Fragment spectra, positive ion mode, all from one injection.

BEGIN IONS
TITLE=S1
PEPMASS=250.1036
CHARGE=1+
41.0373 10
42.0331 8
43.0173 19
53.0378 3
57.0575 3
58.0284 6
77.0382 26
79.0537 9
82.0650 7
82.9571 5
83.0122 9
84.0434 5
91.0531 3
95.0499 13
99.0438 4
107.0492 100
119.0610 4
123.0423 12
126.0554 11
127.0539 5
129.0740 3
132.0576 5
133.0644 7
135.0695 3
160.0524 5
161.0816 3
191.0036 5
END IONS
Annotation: Formula only (level 4): C11H14F3NO2, [M+H]+. Eluted at 2.8 min.
Peak formulas, by exact mass: 133.0644 C9H9O+; 127.0539 C10H7+; 126.0554 C6H8NO2+; 123.0423 C5H6F3+; 99.0438 C5H7O2+; 84.0434 C4H6NO+; 83.0122 C4H3O2+; 82.0650 C5H8N+; 79.0537 C6H7+; 77.0382 C6H5+; 58.0284 C2H4NO+; 43.0173 C2H3O+; 42.0331 C2H4N+

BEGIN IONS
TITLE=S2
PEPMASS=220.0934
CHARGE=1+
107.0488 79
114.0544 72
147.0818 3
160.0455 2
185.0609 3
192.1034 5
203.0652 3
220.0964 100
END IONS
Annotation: Composition C12H14NO3+; not identified further. Eluted at 2.7 min.
Peak formulas, by exact mass: 220.0964 C12H14NO3+ precursor; 114.0544 C5H8NO2+; 107.0488 C7H7O+

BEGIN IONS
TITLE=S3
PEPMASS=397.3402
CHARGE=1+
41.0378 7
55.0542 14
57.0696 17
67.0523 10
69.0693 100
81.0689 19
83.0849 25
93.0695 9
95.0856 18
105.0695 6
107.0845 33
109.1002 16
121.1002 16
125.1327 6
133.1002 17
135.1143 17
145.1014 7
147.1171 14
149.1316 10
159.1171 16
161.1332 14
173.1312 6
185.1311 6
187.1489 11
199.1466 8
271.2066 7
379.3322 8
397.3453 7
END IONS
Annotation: Formula C23H44N2O3 ([M+H]+), rings plus double bonds: 3. No structure assigned. Eluted at 10.2 min.
Peak formulas, by exact mass: 397.3453 C23H45N2O3+ precursor; 379.3322 C23H43N2O2+ (loss of H2O); 199.1466 C15H19+; 187.1489 C14H19+; 185.1311 C14H17+; 173.1312 C13H17+; 161.1332 C12H17+; 159.1171 C12H15+; 149.1316 C11H17+; 147.1171 C11H15+; 145.1014 C11H13+; 133.1002 C10H13+; 125.1327 C9H17+; 121.1002 C9H13+; 109.1002 C8H13+; 107.0845 C8H11+; 105.0695 C8H9+; 95.0856 C7H11+; 93.0695 C7H9+; 83.0849 C6H11+; 81.0689 C6H9+; 69.0693 C5H9+; 57.0696 C4H9+; 55.0542 C4H7+; 41.0378 C3H5+

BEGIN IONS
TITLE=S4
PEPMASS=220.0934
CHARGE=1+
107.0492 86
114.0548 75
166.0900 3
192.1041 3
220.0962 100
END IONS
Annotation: Composition C12H14NO3+; not identified further. Eluted at 2.7 min.
Peak formulas, by exact mass: 220.0962 C12H14NO3+ precursor; 114.0548 C5H8NO2+; 107.0492 C7H7O+

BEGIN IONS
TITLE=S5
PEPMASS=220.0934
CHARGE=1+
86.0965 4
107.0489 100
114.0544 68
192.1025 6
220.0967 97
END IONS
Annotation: Composition C12H14NO3+; not identified further. Eluted at 2.7 min.
Peak formulas, by exact mass: 220.0967 C12H14NO3+ precursor; 192.1025 C11H14NO2+ (loss of CO); 114.0544 C5H8NO2+; 107.0489 C7H7O+

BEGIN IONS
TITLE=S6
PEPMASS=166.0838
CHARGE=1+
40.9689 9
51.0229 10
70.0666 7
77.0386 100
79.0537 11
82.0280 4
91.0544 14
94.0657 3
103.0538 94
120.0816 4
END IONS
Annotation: Composition C9H12NO2+; not identified further. Eluted at 1.7 min.
Peak formulas, by exact mass: 103.0538 C8H7+ (loss of CH5NO2); 91.0544 C7H7+ (loss of C2H5NO2); 82.0280 C4H4NO+ (loss of C5H8O); 79.0537 C6H7+ (loss of C3H5NO2); 77.0386 C6H5+ (loss of C3H7NO2); 51.0229 C4H3+

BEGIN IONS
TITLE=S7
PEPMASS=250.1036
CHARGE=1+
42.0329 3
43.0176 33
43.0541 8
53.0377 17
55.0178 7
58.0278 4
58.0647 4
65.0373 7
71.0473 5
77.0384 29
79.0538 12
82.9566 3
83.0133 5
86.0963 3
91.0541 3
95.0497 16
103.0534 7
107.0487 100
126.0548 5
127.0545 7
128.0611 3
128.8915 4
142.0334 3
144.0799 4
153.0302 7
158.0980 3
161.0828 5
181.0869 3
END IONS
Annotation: Formula only (level 4): C11H14F3NO2, [M+H]+. Eluted at 2.8 min.
Peak formulas, by exact mass: 126.0548 C6H8NO2+; 107.0487 C7H7O+; 103.0534 C8H7+; 83.0133 C4H3O2+; 79.0538 C6H7+; 77.0384 C6H5+; 58.0647 C3H8N+; 55.0178 C3H3O+; 53.0377 C4H5+; 43.0541 C3H7+; 43.0176 C2H3O+

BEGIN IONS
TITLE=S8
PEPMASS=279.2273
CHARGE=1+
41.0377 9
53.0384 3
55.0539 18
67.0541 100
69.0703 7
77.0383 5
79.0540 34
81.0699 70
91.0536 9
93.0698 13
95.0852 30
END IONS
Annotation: Formula only (level 4): C16H32O2, [M+Na]+. Eluted at 7.2 min.
Peak formulas, by exact mass: 95.0852 C7H11+; 93.0698 C7H9+; 81.0699 C6H9+; 79.0540 C6H7+; 69.0703 C5H9+; 67.0541 C5H7+; 55.0539 C4H7+; 41.0377 C3H5+

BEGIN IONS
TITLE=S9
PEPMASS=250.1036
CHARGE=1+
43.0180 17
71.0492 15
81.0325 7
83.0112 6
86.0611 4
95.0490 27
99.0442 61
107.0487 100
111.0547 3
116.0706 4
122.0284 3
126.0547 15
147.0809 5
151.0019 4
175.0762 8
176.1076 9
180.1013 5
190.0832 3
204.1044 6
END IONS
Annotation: Formula only (level 4): C11H14F3NO2, [M+H]+. Eluted at 2.8 min.
Peak formulas, by exact mass: 180.1013 C10H14NO2+ (loss of CHF3); 126.0547 C6H8NO2+; 116.0706 C5H10NO2+; 107.0487 C7H7O+; 99.0442 C5H7O2+; 83.0112 C2H2F3+; 81.0325 C5H5O+; 71.0492 C4H7O+; 43.0180 C2H3O+

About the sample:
Species: Penicillium atrosanguineum
Mass spectrometer: 6545 Q-TOF LC/MS
Preparation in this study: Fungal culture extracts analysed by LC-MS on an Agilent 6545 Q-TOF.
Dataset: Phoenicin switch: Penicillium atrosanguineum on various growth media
